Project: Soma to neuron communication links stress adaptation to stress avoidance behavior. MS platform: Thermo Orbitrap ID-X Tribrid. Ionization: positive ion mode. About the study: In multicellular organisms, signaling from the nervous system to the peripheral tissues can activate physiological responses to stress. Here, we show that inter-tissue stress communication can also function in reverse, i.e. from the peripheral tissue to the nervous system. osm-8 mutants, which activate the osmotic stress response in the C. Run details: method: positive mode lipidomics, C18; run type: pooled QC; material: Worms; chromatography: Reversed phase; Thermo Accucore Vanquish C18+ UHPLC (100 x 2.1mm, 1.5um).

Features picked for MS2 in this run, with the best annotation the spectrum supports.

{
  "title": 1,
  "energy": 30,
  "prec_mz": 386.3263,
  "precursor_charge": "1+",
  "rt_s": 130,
  "peaks": {"60.0808": [10, "C3H10N+"], "68.0299": 7, "85.0281": [66, "C4H5O2+"], "88.1120": [13, "C5H14N+"], "94.0771": 8, "144.1023": [8, "C7H14NO2+"], "259.0733": 8, "274.9694": 8, "327.2542": 11, "334.1863": 8, "386.3266": [100, "C22H44NO4+ precursor"]}
}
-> Level 3: CAR 15:0 | C22H43NO4 | [M+H]+.

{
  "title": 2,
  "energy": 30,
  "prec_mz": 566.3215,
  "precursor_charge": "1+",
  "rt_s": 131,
  "peaks": {"60.0445": [9, "C2H6NO+"], "86.0964": [13, "C5H12N+"], "104.1066": [73, "C5H14NO+"], "146.9819": [33, "C2H5NaO4P+"], "184.0729": 100, "270.2794": [25, "C17H36NO+"], "288.2887": [22, "C17H38NO2+"], "300.8684": 8, "507.2492": 69, "566.3292": 9}
}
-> Composition C28H50NNaO7P+; not identified further. Estimated probability 0.98.

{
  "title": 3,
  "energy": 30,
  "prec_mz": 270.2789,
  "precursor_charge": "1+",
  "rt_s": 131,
  "peaks": {"62.0599": [100, "C2H8NO+"], "69.0698": [5, "C5H9+"], "81.0696": 4, "83.0855": 4, "92.9855": 3, "95.0851": [6, "C7H11+"], "97.0649": 3, "109.1012": [8, "C8H13+"], "111.1175": 3, "121.1012": [6, "C9H13+"], "135.1171": 4, "149.1328": 4, "191.1801": 5, "209.1904": 3, "252.2315": 4, "253.2148": 10, "270.2793": [17, "C17H36NO+ precursor"]}
}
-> Composition C17H36NO+; not identified further. Estimated probability 0.98.
Possible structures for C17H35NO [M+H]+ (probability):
  2-(pentadec-1-enylamino)ethanol, CCCCCCCCCCCCCC=CNCCO (0.18)
  none of these (0.82)

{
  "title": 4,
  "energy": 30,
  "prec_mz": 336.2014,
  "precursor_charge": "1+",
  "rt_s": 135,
  "peaks": {"51.9611": 43, "97.0646": [95, "C6H9O+"], "101.0594": [82, "C5H9O2+"], "115.0749": [66, "C6H11O2+"], "123.0801": [100, "C8H11O+"], "159.0208": 42}
}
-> Composition C15H30NO7+; not identified further. Estimated probability 0.92.

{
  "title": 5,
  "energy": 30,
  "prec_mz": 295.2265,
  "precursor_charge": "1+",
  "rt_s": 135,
  "peaks": {"57.0699": [20, "C4H9+"], "69.0699": [27, "C5H9+"], "109.1008": [47, "C8H13+"], "123.0800": [31, "C8H11O+"], "123.1167": [100, "C9H15+"], "134.1166": 18, "137.1330": [34, "C10H17+"]}
}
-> Composition C18H31O3+; not identified further. Estimated probability 0.96.

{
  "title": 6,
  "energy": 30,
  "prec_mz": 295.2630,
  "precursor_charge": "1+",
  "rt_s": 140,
  "peaks": {"52.0551": 24, "102.0157": 23, "109.1012": [78, "C8H13+"], "123.0801": [41, "C8H11O+"], "123.1168": [100, "C9H15+"], "127.1115": [30, "C8H15O+"], "149.1327": [26, "C11H17+"], "157.8409": 24, "287.0248": 23}
}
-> Composition C19H35O2+; not identified further. Estimated probability 0.99.

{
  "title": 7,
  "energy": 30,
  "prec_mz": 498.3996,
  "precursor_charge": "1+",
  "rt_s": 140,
  "peaks": {"57.0698": [21, "C4H9+"], "68.8989": 18, "71.0854": [65, "C5H11+"], "83.0855": [34, "C6H11+"], "85.1011": [78, "C6H13+"], "88.1119": 34, "89.0595": [100, "C4H9O2+"], "111.0437": [21, "C6H7O2+"], "133.0859": [81, "C6H13O3+"], "177.1119": [32, "C8H17O4+"], "283.1762": 23, "302.2331": 20}
}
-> Composition C25H56NO8+; not identified further. Class: Organooxygen compounds. Estimated probability 1.00.

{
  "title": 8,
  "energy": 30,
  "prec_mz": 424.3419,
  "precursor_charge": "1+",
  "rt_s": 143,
  "peaks": {"50.0526": 4, "60.0807": [15, "C3H10N+"], "63.0107": 4, "69.0698": [8, "C5H9+"], "83.0853": [6, "C6H11+"], "85.0282": [88, "C4H5O2+"], "95.0856": [7, "C7H11+"], "133.0862": 5, "137.0965": [6, "C9H13O+"], "142.0437": 4, "411.0813": 4, "424.3418": [100, "C25H46NO4+ precursor"]}
}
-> Composition C25H46NO4+; not identified further. Class: Fatty Acyls. Estimated probability 1.00.

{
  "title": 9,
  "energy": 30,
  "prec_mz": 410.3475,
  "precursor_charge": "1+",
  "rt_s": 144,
  "peaks": {"57.0698": [60, "C4H9+"], "71.0855": [56, "C5H11+"], "83.0854": [39, "C6H11+"], "85.1008": [100, "C6H13+"], "89.0596": 35, "109.1006": [34, "C8H13+"], "133.0859": 43, "177.1115": 35, "195.1231": [43, "C8H19O5+"], "252.7132": 18}
}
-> Ion C21H48NO6+, likely [M+NH4]+ of C21H44O6; structure open. Estimated probability 0.97.
Possible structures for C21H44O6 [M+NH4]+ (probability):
  CCCCCCCCCCOCC(C)OCCOCCOCCOCCO (in silico) (0.09)
  CCCCCCCCCCOCCCOCCOCCOCCOCCO (in silico) (0.05)
  none of these (0.86)

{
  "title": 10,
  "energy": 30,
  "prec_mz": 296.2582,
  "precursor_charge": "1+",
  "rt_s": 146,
  "peaks": {"62.0599": [100, "C2H8NO+"], "81.0697": [10, "C6H9+"], "95.0850": [11, "C7H11+"], "109.1012": [10, "C8H13+"], "279.2302": 13, "296.2604": [21, "C18H34NO2+ precursor"]}
}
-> [M+H]+ of NAE 16:2, C18H33NO2 (rule-based lipid annotation).

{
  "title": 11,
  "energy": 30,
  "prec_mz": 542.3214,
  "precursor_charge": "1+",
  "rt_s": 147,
  "peaks": {"71.0855": [6, "C5H11+"], "85.1008": [5, "C6H13+"], "86.0964": [12, "C5H12N+"], "89.0597": 9, "104.1066": [79, "C5H14NO+"], "133.0852": 5, "146.9820": [18, "C2H5NaO4P+"], "184.0734": 6, "329.8510": 3, "337.2725": 4, "483.1809": 2, "483.2477": [100, "C23H41NaO7P+"], "484.2527": 7, "542.3235": [17, "C26H50NNaO7P+ precursor"]}
}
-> Ion C26H50NNaO7P+, likely [M+Na]+ of C26H50NO7P; structure open. Estimated probability 0.98.

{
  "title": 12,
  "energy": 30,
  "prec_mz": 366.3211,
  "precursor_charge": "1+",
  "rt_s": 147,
  "peaks": {"57.0700": [60, "C4H9+"], "71.0856": [97, "C5H11+"], "83.0854": [29, "C6H11+"], "85.1010": [100, "C6H13+"], "89.0593": 26, "99.1168": [30, "C7H15+"], "133.0860": 27, "196.8771": 24}
}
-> Ion C19H44NO5+, likely [M+NH4]+ of C19H40O5; structure open. Class: Organooxygen compounds. Estimated probability 0.97.
Possible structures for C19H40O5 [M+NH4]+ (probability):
  2-[2-[2-(2-undecoxyethoxy)ethoxy]ethoxy]ethanol, CCCCCCCCCCCOCCOCCOCCOCCO (0.11)
  CCCCCCCCCCOCC(C)OCCOCCOCCO (in silico) (0.06)
  2-[2-[2-[2-(3-methyldecoxy)ethoxy]ethoxy]ethoxy]ethanol, CCCCCCCC(C)CCOCCOCCOCCOCCO (0.05)
  2-[2-[2-[2-(4-methyldecoxy)ethoxy]ethoxy]ethoxy]ethanol, CCCCCCC(C)CCCOCCOCCOCCOCCO (0.04)
  none of these (0.74)

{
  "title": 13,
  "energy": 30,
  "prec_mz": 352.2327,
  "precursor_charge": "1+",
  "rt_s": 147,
  "peaks": {"97.0650": [100, "C6H9O+"], "109.1003": [90, "C8H13+"], "113.0594": [85, "C6H9O2+"], "123.0805": [67, "C8H11O+"], "127.9766": 56}
}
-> Composition C16H34NO7+; not identified further. This ion alone may not settle the call. Estimated probability 0.93.

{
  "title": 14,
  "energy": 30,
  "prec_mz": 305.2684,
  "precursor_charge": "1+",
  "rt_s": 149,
  "peaks": {"57.0698": [85, "C4H9+"], "71.0853": [97, "C5H11+"], "83.0856": [23, "C6H11+"], "85.1009": [100, "C6H13+"], "88.9845": 14, "89.0598": 18, "107.0706": [16, "C4H11O3+"], "113.0597": [16, "C6H9O2+"], "140.1725": 11, "158.0243": 12, "256.9451": 13}
}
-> Ion C17H37O4+, likely [M+H]+ of C17H36O4; structure open. Estimated probability 0.98.
Possible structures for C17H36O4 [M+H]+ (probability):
  2-[2-(2-undecoxyethoxy)ethoxy]ethanol, CCCCCCCCCCCOCCOCCOCCO (0.17)
  2-[2-[2-(8-methyldecoxy)ethoxy]ethoxy]ethanol, CCC(C)CCCCCCCOCCOCCOCCO (0.13)
  none of these (0.70)

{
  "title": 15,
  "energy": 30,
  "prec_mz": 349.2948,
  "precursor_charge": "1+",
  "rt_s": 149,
  "peaks": {"57.0699": [82, "C4H9+"], "71.0855": [87, "C5H11+"], "79.8901": 23, "85.1012": [100, "C6H13+"], "85.8715": 28, "319.2888": 26}
}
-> Composition C19H41O5+; not identified further. Estimated probability 0.98.

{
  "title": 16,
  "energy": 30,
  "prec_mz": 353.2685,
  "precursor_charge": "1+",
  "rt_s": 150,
  "peaks": {"83.0858": [83, "C6H11+"], "97.1012": [79, "C7H13+"], "109.1015": [100, "C8H13+"], "123.0804": [96, "C8H11O+"]}
}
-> Composition C21H37O4+; not identified further. Estimated probability 0.91.

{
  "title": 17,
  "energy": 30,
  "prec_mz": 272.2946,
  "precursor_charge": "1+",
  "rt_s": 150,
  "peaks": {"58.0650": 3, "69.0697": 3, "83.0855": 3, "97.1009": 4, "109.0648": 3, "111.0438": 16, "111.1169": 3, "123.0799": 2, "123.1161": 3, "167.1064": 17, "195.1373": 3, "209.1168": 7, "219.1017": 3, "237.1122": 3, "254.2839": [100, "C17H36N+"], "255.1223": 8, "255.2903": 3, "272.2943": [18, "C17H38NO+ precursor"]}
}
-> Ion C17H38NO+, likely [M+H]+ of C17H37NO; structure open. Estimated probability 0.94.

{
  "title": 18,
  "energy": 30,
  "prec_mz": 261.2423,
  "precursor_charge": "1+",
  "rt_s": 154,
  "peaks": {"54.0389": 34, "57.0699": [90, "C4H9+"], "69.0693": [48, "C5H9+"], "71.0855": [100, "C5H11+"], "85.1010": [76, "C6H13+"], "193.2489": 39, "224.9245": 44}
}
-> Ion C15H33O3+, likely [M+H]+ of C15H32O3; structure open. Estimated probability 0.92.

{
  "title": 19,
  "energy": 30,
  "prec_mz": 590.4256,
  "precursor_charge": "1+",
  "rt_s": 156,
  "peaks": {"71.0853": [33, "C5H11+"], "88.1118": 26, "89.0597": 67, "133.0859": 100, "165.0911": [30, "C10H13O2+"], "177.1129": 42, "209.1152": 26, "291.2317": [47, "C19H31O2+"], "343.3255": 25, "538.7209": 25, "547.8935": 28}
}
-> Composition C31H60NO9+; not identified further. Class: Phenol ethers. Estimated probability 0.98.

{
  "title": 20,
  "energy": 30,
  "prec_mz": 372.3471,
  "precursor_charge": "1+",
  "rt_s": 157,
  "peaks": {"56.9363": 33, "69.0702": [35, "C5H9+"], "81.0696": [45, "C6H9+"], "83.0850": [79, "C6H11+"], "88.1121": [100, "C5H14N+"], "95.0852": [39, "C7H11+"], "97.1009": [66, "C7H13+"], "109.1015": [57, "C8H13+"], "111.1165": [67, "C8H15+"], "195.0017": 32, "319.2981": [49, "C22H39O+"]}
}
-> Composition C22H46NO3+; not identified further. Estimated probability 0.99.

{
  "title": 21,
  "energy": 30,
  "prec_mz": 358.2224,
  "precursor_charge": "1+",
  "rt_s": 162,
  "peaks": {"73.1038": 38, "88.1121": [100, "C5H14N+"], "97.0647": [48, "C6H9O+"], "174.8918": 50, "215.9331": 41}
}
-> Composition C18H32NO6+; not identified further. This ion alone may not settle the call. Estimated probability 0.91.

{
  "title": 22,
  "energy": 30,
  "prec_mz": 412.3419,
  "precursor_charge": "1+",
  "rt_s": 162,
  "peaks": {"51.0211": 2, "60.0807": [11, "C3H10N+"], "81.0694": 2, "85.0282": [73, "C4H5O2+"], "88.1119": 3, "109.1011": 3, "113.0961": [4, "C7H13O+"], "337.1014": 3, "412.3418": [100, "C24H46NO4+ precursor"]}
}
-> Composition C24H46NO4+; not identified further. Class: Fatty Acyls. Estimated probability 1.00.

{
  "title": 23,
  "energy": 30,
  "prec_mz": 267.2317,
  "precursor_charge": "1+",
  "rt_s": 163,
  "peaks": {"95.0852": [84, "C7H11+"], "109.0641": [71, "C7H9O+"], "123.0802": [89, "C8H11O+"], "169.0858": 82, "267.2307": [100, "C17H31O2+ precursor"]}
}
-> Composition C17H31O2+; not identified further. Estimated probability 0.98.

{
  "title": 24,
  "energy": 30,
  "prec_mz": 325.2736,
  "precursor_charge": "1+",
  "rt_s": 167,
  "peaks": {"57.0334": [14, "C3H5O+"], "69.0698": [15, "C5H9+"], "73.0326": 8, "81.0700": [12, "C6H9+"], "83.0854": [21, "C6H11+"], "95.0853": [21, "C7H11+"], "97.1013": [21, "C7H13+"], "107.0854": [11, "C8H11+"], "111.1158": [11, "C8H15+"], "111.8832": 9, "121.1014": [18, "C9H13+"], "123.0806": [10, "C8H11O+"], "135.1170": [10, "C10H15+"], "149.1326": [9, "C11H17+"], "153.1287": 9, "250.1087": 8, "301.1637": 9, "325.2736": [100, "C20H37O3+ precursor"]}
}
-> Composition C20H37O3+; not identified further. Estimated probability 0.98.

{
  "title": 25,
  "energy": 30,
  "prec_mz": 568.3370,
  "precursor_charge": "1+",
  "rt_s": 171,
  "peaks": {"86.0963": [12, "C5H12N+"], "104.1067": [75, "C5H14NO+"], "146.9818": [15, "C2H5NaO4P+"], "238.2599": 7, "363.2907": [10, "C26H37N+•"], "509.2639": [100, "C25H43NaO7P+"], "568.3349": [13, "C28H52NNaO7P+ precursor"]}
}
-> Ion C28H52NNaO7P+, likely [M+Na]+ of C28H52NO7P; structure open. Estimated probability 0.94.

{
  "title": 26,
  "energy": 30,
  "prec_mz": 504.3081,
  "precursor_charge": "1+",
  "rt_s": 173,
  "peaks": {"66.8992": 3, "67.0541": [6, "C5H7+"], "69.0700": [5, "C5H9+"], "69.0744": 4, "81.0700": [8, "C6H9+"], "81.0962": 4, "88.1120": [7, "C5H14N+"], "93.0697": 4, "95.0853": [7, "C7H11+"], "97.0647": [7, "C6H9O+"], "109.1013": [5, "C8H13+"], "123.0792": [5, "C8H11O+"], "130.8260": 4, "350.3852": 4, "363.2891": [100, "C23H39O3+"], "383.8347": 4}
}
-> lysophosphatidylethanolamine; LPE 20:3; C25H46NO7P; [M+H]+.

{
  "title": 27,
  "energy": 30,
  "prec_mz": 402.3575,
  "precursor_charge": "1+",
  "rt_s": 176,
  "peaks": {"283.2631": [100, "C18H35O2+"], "284.2667": 4, "402.3575": [32, "C23H48NO4+ precursor"]}
}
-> Composition C23H48NO4+; not identified further. Estimated probability 0.91.

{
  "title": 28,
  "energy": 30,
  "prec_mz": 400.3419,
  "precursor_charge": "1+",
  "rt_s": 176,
  "peaks": {"58.0842": 4, "59.9122": 5, "60.0807": [11, "C3H10N+"], "85.0283": [85, "C4H5O2+"], "88.1117": [8, "C5H14N+"], "339.2985": 4, "341.2670": [12, "C20H37O4+"], "400.3424": [100, "C23H46NO4+ precursor"]}
}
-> [M+H]+ of CAR 16:0, C23H45NO4 (rule-based lipid annotation).

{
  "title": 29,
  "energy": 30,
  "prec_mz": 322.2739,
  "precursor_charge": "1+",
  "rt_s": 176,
  "peaks": {"62.0600": [100, "C2H8NO+"], "67.0541": [11, "C5H7+"], "81.0699": [8, "C6H9+"], "93.0692": [9, "C7H9+"], "97.0649": [9, "C6H9O+"], "109.1011": [12, "C8H13+"], "121.1012": [10, "C9H13+"], "123.1163": [12, "C9H15+"], "163.1476": [9, "C12H19+"], "261.2226": 14, "322.2767": [10, "C20H36NO2+ precursor"]}
}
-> Fragments are those of a N-acylethanolamine. Mass fits NAE 18:3, C20H35NO2, as [M+H]+.
